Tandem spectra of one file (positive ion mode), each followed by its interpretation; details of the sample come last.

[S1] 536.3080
strong (>30%): 229.155 [C11H21N2O3+] 326.208 [C16H28N3O4+]
medium (5-30%): 327.211
weak (<5%): 195.113 [C10H15N2O2+] 308.160
Annotation: Ion C26H42N5O7+, likely [M+H]+ of C26H41N5O7; structure open. Confidence 0.99. tR 3.9 min.
Chance of each structure for C26H41N5O7 [M+H]+: 0.10 CCC(C)C(NC(=O)C1CCCN1C(=O)C1CCCN1C(=O)C(NC(=O)C1CCC(=O)N1)C(C)C)C(=O)O (in silico) | 0.06 CC(C)CC(NC(=O)C1CCCN1C(=O)C1CCCN1C(=O)C(NC(=O)C1CCC(=O)N1)C(C)C)C(=O)O (in silico) | 0.84 something else

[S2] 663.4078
strong (>30%): 303.170 [C17H23N2O3+]
medium (5-30%): 161.128 [C7H17N2O2+] 185.128 [C9H17N2O2+] 201.123 204.138 [C13H18NO+] 304.174 345.250 [C16H33N4O4+] 361.245 [C16H33N4O5+]
weak (<5%): 243.134 283.129
Annotation: Ion C33H55N6O8+, likely [M+H]+ of C33H54N6O8; structure open. Likely class: Benzene and substituted derivatives. Confidence 0.99. tR 3.8 min.
Chance of each structure for C33H54N6O8 [M+H]+: 0.10 CC(=O)NCCCCCN(O)C(=O)CCC(=O)NCCCCCN(O)C(=O)CCC(=O)NCCCCCNC(=O)Cc1ccccc1 (in silico) | 0.90 something else

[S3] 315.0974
strong (>30%): 237.066 [C14H9N2O2+ (loss of C2H6O3)] 255.076 [C14H11N2O3+ (loss of C2H4O2)] 273.087 [C14H13N2O4+ (loss of C2H2O)] 297.087 [C16H13N2O4+ (loss of H2O)]
medium (5-30%): 209.071 [C13H9N2O+] 211.086 [C13H11N2O+] 227.081 [C13H11N2O2+ (loss of C3H4O3)] 256.080 279.076 [C16H11N2O3+ (loss of 2 H2O)] 298.090
Annotation: Ion C16H15N2O5+, likely [M+H]+ of C16H14N2O5; structure open. Likely class: Benzene and substituted derivatives. Confidence 0.99. tR 4.7 min.

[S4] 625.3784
strong (>30%): 625.379 [precursor]
medium (5-30%): 526.310
weak (<5%): 409.232 [C30H30F+] 427.243 [C30H32FO+] 480.305 [C34H39FN+] 482.286 488.170 508.299 527.313 537.312 [C35H41N2O3+ (loss of C5H9F)] 581.352 [C38H46FN2O2+ (loss of C2H4O)] 582.353 607.369 [C40H48FN2O2+ (loss of H2O)]
Annotation: Level 4: C40H49FN2O3 | [M+H]+. tR 4.5 min.

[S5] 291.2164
strong (>30%): 115.075 [C6H11O2+] 157.122 [C9H17O2+]
medium (5-30%): 101.060 [C5H9O2+] 101.096 [C6H13O+] 117.091 [C6H13O2+] 123.080 [C8H11O+] 131.070 [C6H11O3+] 169.086 175.133 [C9H19O3+] 249.146 250.149 251.125
weak (<5%): 127.076 [C7H11O2+] 158.126 227.128 241.099 245.137 250.954
Annotation: Ion C15H31O5+, likely [M+H]+ of C15H30O5; structure open. Confidence 0.94. tR 4.7 min.

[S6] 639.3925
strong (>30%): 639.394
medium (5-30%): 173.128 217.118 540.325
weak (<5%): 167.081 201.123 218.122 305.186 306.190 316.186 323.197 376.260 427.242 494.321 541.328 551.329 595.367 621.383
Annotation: Unassigned. tR 4.7 min.

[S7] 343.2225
strong (>30%): 185.092 [C8H13N2O3+]
medium (5-30%): 123.117 [C9H15+] 307.201 [C17H27N2O3+ (loss of 2 H2O)] 325.212 [C17H29N2O4+ (loss of H2O)] 343.223 [precursor]
weak (<5%): 120.065 123.080 146.081 [C6H12NO3+] 201.123 224.164 [C13H22NO2+] 242.175 297.134
Annotation: Ion C17H31N2O5+, likely [M+H]+ of C17H30N2O5; structure open. Likely class: Carboxylic acids and derivatives. Confidence 0.84. tR 4.6 min.

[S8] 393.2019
strong (>30%): 259.144 [C15H19N2O2+] 375.192 [C20H27N2O5+ (loss of H2O)] 393.202 [precursor]
medium (5-30%): 246.004
weak (<5%): 111.081 113.060 115.075 120.081 [C8H10N+] 123.080 [C8H11O+] 130.050 [C5H8NO3+] 166.087 247.007 260.148 264.015 287.031 333.036 357.180 376.194
Annotation: Ion C20H29N2O6+, likely [M+H]+ of C20H28N2O6; structure open. Confidence 0.92. tR 3.9 min.
Chance of each structure for C20H28N2O6 [M+H]+: 0.49 Hunanamycin A, Cc1cc2c3c(c1C)C(C)(C)CCn3c(=O)c(=O)n2CC(O)C(O)C(O)CO | 0.17 Cc1cc2nc(OCC(O)C(O)C(O)CO)c(=O)n3c2c(c1C)C(C)(C)CC3 | 0.34 something else

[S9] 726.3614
strong (>30%): 726.361 [precursor]
medium (5-30%): 397.153 414.156 484.234 566.239 708.349 [C36H47FN7O7+ (loss of H2O)]
weak (<5%): 366.147 379.143 385.142 467.206 485.239 538.243 567.242 568.256 [C29H35FN5O6+] 584.250 [C29H35FN5O7+] 596.262 [C29H35FN7O6+] 690.338 709.352
Annotation: Best formula C36H48FN7O8 as [M+H]+; not identified further. tR 4.1 min.

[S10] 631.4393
strong (>30%): 201.123 313.212 319.234 [C14H31N4O4+] 401.240 [C18H33N4O6+] 631.439 [precursor]
medium (5-30%): 165.102 [C9H13N2O+] 183.113 [C9H15N2O2+] 431.323 [C21H43N4O5+] 513.328 [C25H45N4O7+]
weak (<5%): 154.086 202.127 314.216 320.238 402.243
Annotation: Tentative composition C30H59N6O8+. Confidence 0.51. tR 3.8 min.

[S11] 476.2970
strong (>30%): 219.134 [C9H19N2O4+] 226.144 [C12H20NO3+] 233.150 [C10H21N2O4+] 298.176 [C14H24N3O4+] 440.276 [C22H38N3O6+ (loss of 2 H2O)]
medium (5-30%): 132.102 [C6H14NO2+] 187.144 [C9H19N2O2+] 198.149 [C11H20NO2+] 201.123 212.165 [C12H22NO2+] 215.139 [C10H19N2O3+] 216.159 [C11H22NO3+] 230.175 [C12H24NO3+] 240.159 [C13H22NO3+] 244.154 [C12H22NO4+] 258.170 [C13H24NO4+] 284.160 [C13H22N3O4+] 327.191 [C16H27N2O5+]
Annotation: Ion C22H42N3O8+, likely [M+H]+ of C22H41N3O8; structure open. Confidence 0.98. tR 4.2 min.

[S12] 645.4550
strong (>30%): 201.123 319.234 327.228 401.239 [C18H33N4O6+] 645.455 [precursor]
medium (5-30%): 165.102 [C9H13N2O+] 183.113 [C9H15N2O2+] 320.237 445.338 527.343 [C26H47N4O7+]
weak (<5%): 102.091 202.126 328.231 402.243
Annotation: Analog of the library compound (CCCCCCCCCCCCCC(=O)N(O)CCCCCNC(=O)CCC(=O)N(O)CCCCCNC(=O)CCC(=O)N(O)CCCCCN); mass difference -84.0939, -C6H12. 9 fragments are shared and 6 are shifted. Ion C31H61N6O8+, neutral C31H60N6O8. Probably C6H12 fewer (shorter chain); the site is not known. Treat the relationship as a lead only. tR 4.2 min.

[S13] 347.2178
strong (>30%): 120.066 [C4H10NO3+] 185.092 [C8H13N2O3+] 200.164 [C11H22NO2+] 228.159 [C12H22NO3+] 311.196 [C16H27N2O4+ (loss of 2 H2O)]
medium (5-30%): 102.055 [C4H8NO2+] 127.112 [C8H15O+] 201.168 210.149 [C12H20NO2+] 293.186 [C16H25N2O3+ (loss of 3 H2O)] 329.207 [C16H29N2O5+ (loss of H2O)]
weak (<5%): 186.096 203.103 229.163 312.200
Annotation: Ion C16H31N2O6+, likely [M+H]+ of C16H30N2O6; structure open. Confidence 1.00. tR 4.1 min.
Chance of each structure for C16H30N2O6 [M+H]+: 0.16 CCCCCCCC(=O)NC(C(=O)NC(C(=O)O)C(C)O)C(C)O (in silico) | 0.84 something else

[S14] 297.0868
strong (>30%): 237.066 [C14H9N2O2+ (loss of C2H4O2)] 297.087 [precursor]
medium (5-30%): 162.066 255.076 [C14H11N2O3+ (loss of C2H2O)] 279.076 [C16H11N2O3+ (loss of H2O)]
weak (<5%): 109.101 123.080 141.091 194.060 [C13H8NO+] 235.086 238.070
Annotation: The ion is C16H13N2O4+. Confidence 0.96. tR 4.7 min.

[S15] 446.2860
strong (>30%): 219.134 [C9H19N2O4+] 284.160 [C13H22N3O4+]
medium (5-30%): 118.086 [C5H12NO2+] 173.129 [C8H17N2O2+] 200.164 [C11H22NO2+] 201.123 210.149 [C12H20NO2+] 220.137 228.159 [C12H22NO3+] 238.155 [C12H20N3O2+] 293.186 311.197 [C16H27N2O4+] 364.259 [C20H34N3O3+ (loss of CH6O4)] 410.265 [C21H36N3O5+ (loss of 2 H2O)] 411.269 446.281
weak (<5%): 285.164 361.171
Annotation: Ion C21H40N3O7+, likely [M+H]+ of C21H39N3O7; structure open. Likely class: Carboxylic acids and derivatives. Confidence 0.98. tR 4.7 min.
Chance of each structure for C21H39N3O7 [M+H]+: 0.16 CCCCCCCC(=O)NC(C(=O)NC(C(=O)NC(C(=O)O)C(C)C)C(C)O)C(C)O (in silico) | 0.84 something else

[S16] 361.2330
strong (>30%): 120.066 [C4H10NO3+] 185.092 [C8H13N2O3+] 214.180 [C12H24NO2+] 242.175 [C13H24NO3+] 325.212 [C17H29N2O4+ (loss of 2 H2O)]
medium (5-30%): 102.055 [C4H8NO2+] 123.117 [C9H15+] 215.184 224.164 [C13H22NO2+] 307.202 [C17H27N2O3+ (loss of 3 H2O)] 326.216 343.223 [C17H31N2O5+ (loss of H2O)]
weak (<5%): 186.095 203.103 243.178
Annotation: Ion C17H33N2O6+, likely [M+H]+ of C17H32N2O6; structure open. Confidence 1.00. tR 4.6 min.

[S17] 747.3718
strong (>30%): 233.128 [C13H17N2O2+] 261.123 [C14H17N2O3+]
medium (5-30%): 116.071 [C5H10NO2+] 234.132 372.192 [C20H26N3O4+] 376.187 [C19H26N3O5+] 469.244
weak (<5%): 262.127 279.134 [C14H19N2O4+]
Annotation: Ion C39H51N6O9+, likely [M+H]+ of C39H50N6O9; structure open. Likely class: Polypeptides. Confidence 0.96. tR 4.2 min.

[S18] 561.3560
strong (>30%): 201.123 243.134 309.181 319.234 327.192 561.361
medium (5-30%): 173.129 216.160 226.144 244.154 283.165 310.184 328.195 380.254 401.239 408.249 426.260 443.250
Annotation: Unassigned. tR 4.2 min.

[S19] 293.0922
strong (>30%): 293.092 [precursor]
medium (5-30%): 221.107 [C15H13N2+ (loss of C2O3)] 236.095 [C15H12N2O+•] 249.102 [C16H13N2O+ (loss of CO2)]
weak (<5%): 118.065 [C8H8N+] 120.044 [C7H6NO+] 123.080 150.055 [C8H8NO2+] 169.086 174.055 [C10H8NO2+] 178.086 179.089 204.080 [C15H10N+ (loss of C2H3NO3)] 206.084 233.071 [C15H9N2O+ (loss of C2H4O2)] 251.125 253.141 275.081 [C17H11N2O2+ (loss of H2O)]
Annotation: Ion C17H13N2O3+, likely [M+H]+ of C17H12N2O3; structure open. Confidence 0.83. tR 4.0 min.

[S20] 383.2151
strong (>30%): 142.047 [C4H9NNaO3+] 383.215 [precursor]
medium (5-30%): 264.157 [C13H23NNaO3+] 282.167 [C13H25NNaO4+] 321.215 [C16H30N2NaO3+ (loss of CH2O3)] 365.205 [C17H30N2NaO5+ (loss of H2O)]
weak (<5%): 124.037 339.189 [C15H28N2NaO5+ (loss of C2H4O)] 347.194
Annotation: Ion C17H32N2NaO6+, likely [M+Na]+ of C17H32N2O6; structure open. Confidence 0.99. tR 4.6 min.
Chance of each structure for C17H32N2O6 [M+Na]+: 0.08 CCCCCCCCC(=O)NC(C(=O)NC(C(=O)O)C(C)O)C(C)O (in silico) | 0.03 CCCCCCCC(O)CC(=O)NC(C)C(=O)NC(C(=O)O)C(C)O (in silico) | 0.89 something else

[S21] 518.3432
strong (>30%): 233.150 [C10H21N2O4+]
medium (5-30%): 120.066 [C4H10NO3+] 132.102 [C6H14NO2+] 187.144 [C9H19N2O2+] 215.139 [C10H19N2O3+] 234.153 240.196 [C14H26NO2+] 250.180 [C15H24NO2+] 268.191 [C15H26NO3+] 286.201 [C15H28NO4+] 298.176 [C14H24N3O4+] 351.228 464.312 [C25H42N3O5+ (loss of 3 H2O)] 482.322 [C25H44N3O6+ (loss of 2 H2O)]
weak (<5%): 185.092 333.218 369.238 465.315
Annotation: Ion C25H48N3O8+, likely [M+H]+ of C25H47N3O8; structure open. Confidence 1.00. tR 4.5 min.

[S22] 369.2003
strong (>30%): 142.048 [C4H9NNaO3+] 369.200 [precursor]
medium (5-30%): 250.141 [C12H21NNaO3+] 268.152 [C12H23NNaO4+] 305.150 351.189 [C16H28N2NaO5+ (loss of H2O)]
weak (<5%): 208.097 209.078 [C9H14NaO4+] 306.154 307.163 307.200 [C15H28N2NaO3+ (loss of CH2O3)] 325.174 [C14H26N2NaO5+ (loss of C2H4O)]
Annotation: Ion C16H30N2NaO6+, likely [M+Na]+ of C16H30N2O6; structure open. Likely class: Carboxylic acids and derivatives. Confidence 0.98. tR 4.1 min.
Chance of each structure for C16H30N2O6 [M+Na]+: 0.09 CCCCCCCC(=O)NC(C(=O)NC(C(=O)O)C(C)O)C(C)O (in silico) | 0.04 CCCCCCCC(O)CC(=O)NCC(=O)NC(C(=O)O)C(C)O (in silico) | 0.87 something else

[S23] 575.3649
strong (>30%): 323.196 [C17H27N2O4+] 341.207 [C17H29N2O5+]
medium (5-30%): 173.128 [C8H17N2O2+] 185.128 [C9H17N2O2+] 201.123 230.175 [C12H24NO3+] 240.159 [C13H22NO3+] 253.191 [C14H25N2O2+] 258.170 [C13H24NO4+] 279.170 [C15H23N2O3+] 297.181 [C15H25N2O4+] 298.212 [C15H28N3O3+] 324.200 342.211 394.270 [C21H36N3O4+] 422.265 440.275 [C22H38N3O6+]
weak (<5%): 309.181 [C16H25N2O4+]
Annotation: Ion C27H51N4O9+, likely [M+H]+ of C27H50N4O9; structure open. Confidence 0.92. tR 4.7 min.

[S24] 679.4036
strong (>30%): 201.123 319.165 361.245 [C16H33N4O5+]
medium (5-30%): 161.129 [C7H17N2O2+] 202.127 243.134 [C11H19N2O4+] 320.169 401.239 [C18H33N4O6+]
weak (<5%): 165.102 183.113 283.129 362.248 437.276
Annotation: Ion C33H55N6O9+, likely [M+H]+ of C33H54N6O9; structure open. Likely class: Benzene and substituted derivatives. Confidence 0.95. tR 3.9 min.
Chance of each structure for C33H54N6O9 [M+H]+: 0.23 CC(=O)N(O)CCCCCNC(=O)CCC(=O)N(O)CCCCCNC(=O)CCC(=O)N(O)CCCCCNC(=O)Cc1ccccc1 | 0.03 CC(=O)NCCCCCN(O)C(=O)CCC(=O)NCCCCCN(O)C(=O)CCC(=O)NCCCCCN(O)C(=O)Cc1ccccc1 (in silico) | 0.74 something else

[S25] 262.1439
strong (>30%): 120.044 [C7H6NO+]
medium (5-30%): 123.080 [C8H11O+] 141.091 [C8H13O2+] 151.075 [C9H11O2+] 216.138 [C14H18NO+ (loss of CH2O2)] 226.123 [C15H16NO+ (loss of 2 H2O)] 244.133 [C15H18NO2+ (loss of H2O)] 262.144 [precursor]
weak (<5%): 169.086
Annotation: The ion is C15H20NO3+. Confidence 1.00. tR 4.2 min.

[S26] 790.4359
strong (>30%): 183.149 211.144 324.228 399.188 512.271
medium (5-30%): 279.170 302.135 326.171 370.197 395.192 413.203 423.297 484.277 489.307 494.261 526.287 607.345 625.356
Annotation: Unknown. tR 3.8 min.

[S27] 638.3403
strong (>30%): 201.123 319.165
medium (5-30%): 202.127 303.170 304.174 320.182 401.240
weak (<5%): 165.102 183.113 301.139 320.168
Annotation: Not annotated. tR 3.8 min.

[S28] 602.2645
strong (>30%): 217.134 [C13H17N2O+] 245.128 [C14H17N2O2+] 340.133 [C15H22N3O4S+]
medium (5-30%): 116.071 [C5H10NO2+] 218.137 263.139 [C14H19N2O3+] 360.192 459.206 [C23H31N4O4S+]
weak (<5%): 167.081 201.123 246.132 257.095 312.138 341.136
Annotation: Ion C29H40N5O7S+, likely [M+H]+ of C29H39N5O7S; structure open. Confidence 0.99. tR 3.8 min.
Chance of each structure for C29H39N5O7S [M+H]+: 0.22 CSCCC(NC(=O)C1CCC(=O)N1)C(=O)N1CCCC1C(=O)NC(Cc1ccccc1)C(=O)N1CCCC1C(=O)O (in silico) | 0.78 something else

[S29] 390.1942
strong (>30%): 122.027 [C3H8NO2S+] 130.050 [C5H8NO3+] 162.022 [C5H8NO3S+] 164.038 [C5H10NO3S+]
medium (5-30%): 118.032 [C4H8NOS+] 139.075 [C8H11O2+] 146.027 [C5H8NO2S+] 149.133 [C11H17+] 173.132 [C13H17+] 191.143 [C13H19O+] 209.153 [C13H21O2+]
weak (<5%): 109.101 147.117 153.091 163.148 [C12H19+] 244.191 355.124
Annotation: Ion C18H32NO6S+, likely [M+H]+ of C18H31NO6S; structure open. Confidence 0.96. tR 4.3 min.

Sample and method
Species: Streptomyces sp.
Acquired on: Q Exactive
Run details: method: C18 reversed phase, positive mode DDA, Q Exactive; material: culture extract; medium: ISP-2 agar; time: 14 days; extract: methanol
Data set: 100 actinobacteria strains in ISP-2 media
